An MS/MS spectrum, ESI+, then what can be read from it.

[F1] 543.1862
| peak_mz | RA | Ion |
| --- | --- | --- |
| 347.0921 | 13 | C21H15O5+ |
| 395.1129 | 28 | C22H19O7+ |
| 421.1288 | 121 | C24H21O7+ |
| 433.1276 | 20 | C25H21O7+ |
| 439.1384 | 229 | C24H23O8+ |
| 445.1285 | 26 | C26H21O7+ (C2H10O4 lost) |
| 451.1411 | 31 |  |
| 463.1367 | 32 | C26H23O8+ (C2H8O3 lost) |
| 465.1553 | 14 | C26H25O8+ (C2H6O3 lost) |
| 469.1503 | 63 | C25H25O9+ (C3H6O2 lost) |
| 481.1477 | 55 | C26H25O9+ (C2H6O2 lost) |
| 489.1306 | 8 |  |
| 489.1568 | 18 |  |
| 507.1664 | 72 | C28H27O9+ (2 H2O lost) |
| 525.1763 | 167 | C28H29O10+ (H2O lost) |
| 543.1864 | 1000 | C28H31O11+ precursor |
Annotation?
Tentative composition C28H31O11+. Estimated probability 0.84. RT 253 s.

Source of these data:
Species: Streptomyces sp. MBT84
Instrument: Shimadzu 9030 QTOF mass spectrometer
Sample metadata: time: 5 days; treatment: control (no catechol); material: agar culture extract; medium: minimal medium agar with 1% glycerol, 0.5% mannitol, 25 mM TES
Data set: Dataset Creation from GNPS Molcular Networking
